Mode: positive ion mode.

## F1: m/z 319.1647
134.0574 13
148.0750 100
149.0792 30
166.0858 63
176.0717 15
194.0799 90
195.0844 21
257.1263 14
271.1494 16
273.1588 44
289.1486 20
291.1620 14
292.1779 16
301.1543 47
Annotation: Likely formula C17H22N2O4 ([M+H]+, ion C17H23N2O4+). Confidence 0.91. It comes off at 3.5 min.
Peak formulas, by exact mass: 148.0750 C9H10NO+ (loss of C8H13NO3); 166.0858 C9H12NO2+ (loss of C8H11NO2); 194.0799 C10H12NO3+ (loss of C7H11NO); 257.1263 C15H17N2O2+ (loss of C2H6O2); 273.1588 C16H21N2O2+ (loss of CH2O2); 301.1543 C17H21N2O3+ (loss of H2O)

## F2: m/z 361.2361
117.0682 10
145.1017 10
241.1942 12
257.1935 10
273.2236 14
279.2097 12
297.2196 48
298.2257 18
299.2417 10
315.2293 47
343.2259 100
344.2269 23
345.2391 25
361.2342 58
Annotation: The ion is C22H33O4+. Confidence 1.00. It comes off at 4.7 min.
Peak formulas, by exact mass: 117.0682 C9H9+; 145.1017 C11H13+; 241.1942 C18H25+ (loss of C4H8O4); 279.2097 C21H27+ (loss of CH6O4); 297.2196 C21H29O+ (loss of CH2O2 + H2O); 315.2293 C21H31O2+ (loss of CH2O2); 343.2259 C22H31O3+ (loss of H2O); 361.2342 precursor

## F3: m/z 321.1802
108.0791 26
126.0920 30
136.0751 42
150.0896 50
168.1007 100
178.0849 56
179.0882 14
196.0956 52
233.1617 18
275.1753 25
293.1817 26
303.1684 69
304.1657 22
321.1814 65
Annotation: The ion is C17H25N2O4+. Confidence 1.00. It comes off at 3.5 min.
Peak formulas, by exact mass: 108.0791 C7H10N+; 126.0920 C7H12NO+ (loss of C10H13NO3); 136.0751 C8H10NO+ (loss of C9H15NO3); 150.0896 C9H12NO+ (loss of C8H13NO3); 168.1007 C9H14NO2+ (loss of C8H11NO2); 178.0849 C10H12NO2+ (loss of C7H13NO2); 196.0956 C10H14NO3+ (loss of C7H11NO); 275.1753 C16H23N2O2+ (loss of CH2O2); 303.1684 C17H23N2O3+ (loss of H2O); 321.1814 precursor

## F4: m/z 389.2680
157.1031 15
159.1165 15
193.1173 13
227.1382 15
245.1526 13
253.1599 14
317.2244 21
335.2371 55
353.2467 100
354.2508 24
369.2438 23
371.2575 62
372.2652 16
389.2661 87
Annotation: The ion is C24H37O4+. Class: Steroids and steroid derivatives. Confidence 1.00. It comes off at 4.3 min.
Peak formulas, by exact mass: 159.1165 C12H15+; 245.1526 C16H21O2+ (loss of C8H16O2); 317.2244 C24H29+ (loss of H8O4); 335.2371 C24H31O+ (loss of 3 H2O); 353.2467 C24H33O2+ (loss of 2 H2O); 371.2575 C24H35O3+ (loss of H2O)

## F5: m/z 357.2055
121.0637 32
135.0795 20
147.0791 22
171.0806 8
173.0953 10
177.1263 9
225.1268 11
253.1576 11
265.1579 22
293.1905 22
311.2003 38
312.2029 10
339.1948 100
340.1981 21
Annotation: The ion is C22H29O4+. Confidence 1.00. It comes off at 4.1 min.
Peak formulas, by exact mass: 121.0637 C8H9O+; 135.0795 C9H11O+; 147.0791 C10H11O+; 171.0806 C12H11O+ (loss of C10H18O3); 173.0953 C12H13O+ (loss of C10H16O3); 177.1263 C12H17O+ (loss of C10H12O3); 225.1268 C16H17O+ (loss of C6H12O3); 253.1576 C18H21O+ (loss of C4H8O3); 265.1579 C19H21O+ (loss of C3H8O3); 293.1905 C21H25O+ (loss of CH2O2 + H2O); 311.2003 C21H27O2+ (loss of CH2O2); 339.1948 C22H27O3+ (loss of H2O)

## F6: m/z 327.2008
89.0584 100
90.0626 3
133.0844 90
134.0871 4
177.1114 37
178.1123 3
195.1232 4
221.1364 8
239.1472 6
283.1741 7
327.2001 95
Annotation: The ion is C14H31O8+. Confidence 1.00. It comes off at 2.3 min.
Peak formulas, by exact mass: 89.0584 C4H9O2+; 133.0844 C6H13O3+ (loss of C8H18O5); 177.1114 C8H17O4+ (loss of C6H14O4); 195.1232 C8H19O5+ (loss of C6H12O3); 221.1364 C10H21O5+ (loss of C4H10O3); 239.1472 C10H23O6+ (loss of C4H8O2); 283.1741 C12H27O7+ (loss of C2H4O); 327.2001 precursor

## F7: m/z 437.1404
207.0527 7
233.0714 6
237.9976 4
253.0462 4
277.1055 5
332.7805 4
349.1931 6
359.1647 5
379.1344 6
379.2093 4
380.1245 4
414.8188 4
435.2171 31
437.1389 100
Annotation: Not annotated. It comes off at 2.6 min.

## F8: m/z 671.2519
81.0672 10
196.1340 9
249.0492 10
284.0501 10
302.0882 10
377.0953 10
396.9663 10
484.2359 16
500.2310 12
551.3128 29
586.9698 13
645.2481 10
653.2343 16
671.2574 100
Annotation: Unassigned. It comes off at 2.7 min.

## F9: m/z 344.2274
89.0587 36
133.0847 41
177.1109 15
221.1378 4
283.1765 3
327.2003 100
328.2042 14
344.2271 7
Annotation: [M+NH4]+ of C14H30O8: heptaethylene glycol, OCCOCCOCCOCCOCCOCCOCCO. Confidence 0.97. It comes off at 2.4 min.
Peak formulas, by exact mass: 89.0587 C4H9O2+; 133.0847 C6H13O3+; 177.1109 C8H17O4+ (loss of C6H17NO4); 327.2003 C14H31O8+ (loss of NH3); 344.2271 precursor
Chance of each structure for C14H30O8 [M+NH4]+: heptaethylene glycol, OCCOCCOCCOCCOCCOCCOCCO: 0.97; other: 0.03

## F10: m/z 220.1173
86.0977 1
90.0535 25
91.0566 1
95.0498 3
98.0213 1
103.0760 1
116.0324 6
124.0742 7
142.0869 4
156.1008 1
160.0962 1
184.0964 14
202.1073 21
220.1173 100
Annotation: Neutral formula C9H17NO5 ([M+H]+); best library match pantothenic acid, SMILES CC(C)(CO)C(O)C(=O)NCCC(=O)O. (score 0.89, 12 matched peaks). It comes off at 0.9 min.
Peak formulas, by exact mass: 90.0535 C3H8NO2+ (loss of C6H10O3); 95.0498 C6H7O+ (loss of C3H11NO4); 103.0760 C5H11O2+ (loss of C4H7NO3); 116.0324 C4H6NO3+ (loss of C5H12O2); 124.0742 C7H10NO+ (loss of C2H8O4); 142.0869 C7H12NO2+ (loss of C2H6O3); 156.1008 C8H14NO2+ (loss of CH2O2 + H2O); 160.0962 C7H14NO3+ (loss of C2H4O2); 184.0964 C9H14NO3+ (loss of 2 H2O); 202.1073 C9H16NO4+ (loss of H2O); 220.1173 precursor

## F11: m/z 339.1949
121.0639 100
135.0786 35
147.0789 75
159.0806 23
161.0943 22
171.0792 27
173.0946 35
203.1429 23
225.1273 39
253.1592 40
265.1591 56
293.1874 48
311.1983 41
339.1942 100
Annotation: The ion is C22H27O3+. Confidence 1.00. May be an in-source fragment of F5. It comes off at 4.1 min.
Peak formulas, by exact mass: 121.0639 C8H9O+; 135.0786 C9H11O+; 147.0789 C10H11O+ (loss of C12H16O2); 159.0806 C11H11O+ (loss of C11H16O2); 161.0943 C11H13O+ (loss of C11H14O2); 171.0792 C12H11O+ (loss of C10H16O2); 173.0946 C12H13O+ (loss of C10H14O2); 203.1429 C14H19O+ (loss of C8H8O2); 225.1273 C16H17O+ (loss of C6H10O2); 253.1592 C18H21O+ (loss of C4H6O2); 265.1591 C19H21O+ (loss of C3H6O2); 293.1874 C21H25O+ (loss of CH2O2); 311.1983 C21H27O2+ (loss of CO); 339.1942 precursor

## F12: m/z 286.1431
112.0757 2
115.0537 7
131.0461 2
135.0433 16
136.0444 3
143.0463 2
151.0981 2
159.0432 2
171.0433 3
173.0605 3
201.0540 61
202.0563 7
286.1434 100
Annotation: [M+H]+ of C17H19NO3. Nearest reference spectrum Piperine, O=C(C=CC=Cc1ccc2c(c1)OCO2)N1CCCCC1; the fit is partial, so an isomer is as likely. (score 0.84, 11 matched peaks). It comes off at 5.0 min.
Peak formulas, by exact mass: 112.0757 C6H10NO+ (loss of C11H10O2); 115.0537 C9H7+ (loss of C8H13NO3); 135.0433 C8H7O2+ (loss of C9H13NO); 159.0432 C10H7O2+ (loss of C7H13NO); 171.0433 C11H7O2+ (loss of C6H13NO); 201.0540 C12H9O3+ (loss of C5H11N); 286.1434 precursor

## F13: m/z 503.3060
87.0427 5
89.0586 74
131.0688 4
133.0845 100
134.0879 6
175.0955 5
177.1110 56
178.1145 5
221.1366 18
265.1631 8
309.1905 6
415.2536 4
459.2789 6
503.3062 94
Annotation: [M+H]+, C22H46O12, OCCOCCOCCOCCOCCOCCOCCOCCOCCOCCOCCO, undecaethylene glycol [level 2]. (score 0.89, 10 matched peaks). It comes off at 2.8 min.
Peak formulas, by exact mass: 87.0427 C4H7O2+; 89.0586 C4H9O2+; 131.0688 C6H11O3+; 133.0845 C6H13O3+; 175.0955 C8H15O4+; 177.1110 C8H17O4+; 221.1366 C10H21O5+; 265.1631 C12H25O6+; 503.3062 precursor

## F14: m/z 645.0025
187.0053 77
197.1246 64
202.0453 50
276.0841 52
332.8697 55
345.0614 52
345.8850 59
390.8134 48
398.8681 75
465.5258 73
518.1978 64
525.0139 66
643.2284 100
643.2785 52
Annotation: Not annotated. It comes off at 0.7 min.

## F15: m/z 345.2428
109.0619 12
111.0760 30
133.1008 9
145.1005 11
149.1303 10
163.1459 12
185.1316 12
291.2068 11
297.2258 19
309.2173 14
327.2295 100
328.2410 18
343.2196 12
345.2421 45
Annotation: The ion is C22H33O3+. Confidence 0.98. It comes off at 4.4 min.
Peak formulas, by exact mass: 133.1008 C10H13+; 145.1005 C11H13+; 163.1459 C12H19+ (loss of C10H14O3); 185.1316 C14H17+ (loss of C8H16O3); 291.2068 C22H27+ (loss of 3 H2O); 309.2173 C22H29O+ (loss of 2 H2O); 327.2295 C22H31O2+ (loss of H2O); 345.2421 precursor
Chance of each structure for C22H32O3 [M+H]+: CC1CC2C3CCC(=CCO)C3(C)CC(O)C2C2(C)CCC(=O)C=C12: 0.05; CC(=O)C1CCC2C3CCC4=CC(=O)C(C)CC4(C)C3C(O)CC12C: 0.05; other: 0.90

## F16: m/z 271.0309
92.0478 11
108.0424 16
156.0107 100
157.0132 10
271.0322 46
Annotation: sulfamethizole, C9H10N4O2S2, [M+H]+, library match (level 2). SMILES Cc1nnc(NS(=O)(=O)c2ccc(N)cc2)s1. It comes off at 2.5 min.
Peak formulas, by exact mass: 92.0478 C6H6N+ (loss of C3H5N3O2S2); 156.0107 C6H6NO2S+ (loss of C3H5N3S); 271.0322 precursor

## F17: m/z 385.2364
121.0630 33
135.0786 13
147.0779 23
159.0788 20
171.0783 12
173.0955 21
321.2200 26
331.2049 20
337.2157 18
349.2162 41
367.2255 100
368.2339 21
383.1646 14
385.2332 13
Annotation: The ion is C24H33O4+. Confidence 1.00. It comes off at 4.6 min.
Peak formulas, by exact mass: 121.0630 C8H9O+; 135.0786 C9H11O+; 159.0788 C11H11O+; 171.0783 C12H11O+; 173.0955 C12H13O+; 321.2200 C23H29O+ (loss of CH2O2 + H2O); 331.2049 C24H27O+ (loss of 3 H2O); 337.2157 C23H29O2+ (loss of CH4O2); 349.2162 C24H29O2+ (loss of 2 H2O); 367.2255 C24H31O3+ (loss of H2O)

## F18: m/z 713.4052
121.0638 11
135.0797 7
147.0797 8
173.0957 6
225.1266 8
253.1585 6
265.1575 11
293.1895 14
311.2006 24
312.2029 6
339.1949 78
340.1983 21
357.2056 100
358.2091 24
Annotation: The ion is C44H57O8+. Confidence 0.94. It comes off at 4.1 min.
Peak formulas, by exact mass: 121.0638 C8H9O+; 135.0797 C9H11O+; 147.0797 C10H11O+; 173.0957 C12H13O+; 225.1266 C16H17O+; 253.1585 C18H21O+; 265.1575 C19H21O+; 293.1895 C21H25O+; 311.2006 C21H27O2+; 339.1949 C22H27O3+; 357.2056 C22H29O4+

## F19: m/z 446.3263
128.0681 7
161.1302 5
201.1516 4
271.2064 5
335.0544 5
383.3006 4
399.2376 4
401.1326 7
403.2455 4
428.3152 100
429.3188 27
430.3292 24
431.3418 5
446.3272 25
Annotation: The ion is C27H44NO4+. Confidence 1.00. It comes off at 4.0 min.
Peak formulas, by exact mass: 271.2064 C19H27O+ (loss of C8H17NO3); 428.3152 C27H42NO3+ (loss of H2O); 446.3272 precursor

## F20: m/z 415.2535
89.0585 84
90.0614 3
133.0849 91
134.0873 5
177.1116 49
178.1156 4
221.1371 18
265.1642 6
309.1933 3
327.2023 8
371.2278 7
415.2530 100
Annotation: Level 2: Nonaethylene glycol | C18H38O10 | [M+H]+ | OCCOCCOCCOCCOCCOCCOCCOCCOCCO. It comes off at 2.6 min.
Peak formulas, by exact mass: 89.0585 C4H9O2+; 133.0849 C6H13O3+; 177.1116 C8H17O4+; 221.1371 C10H21O5+ (loss of C8H18O5); 265.1642 C12H25O6+ (loss of C6H14O4); 327.2023 C14H31O8+ (loss of C4H8O2); 371.2278 C16H35O9+ (loss of C2H4O); 415.2530 precursor

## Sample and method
Organism or sample type: Homo sapiens
MS platform: maXis
Preparation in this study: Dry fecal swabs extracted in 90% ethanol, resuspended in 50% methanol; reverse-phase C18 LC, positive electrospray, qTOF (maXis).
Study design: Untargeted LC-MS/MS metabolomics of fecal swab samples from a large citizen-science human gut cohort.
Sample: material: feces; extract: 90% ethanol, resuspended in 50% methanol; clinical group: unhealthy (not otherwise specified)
Study: AmericanGut3K dataset
Accession: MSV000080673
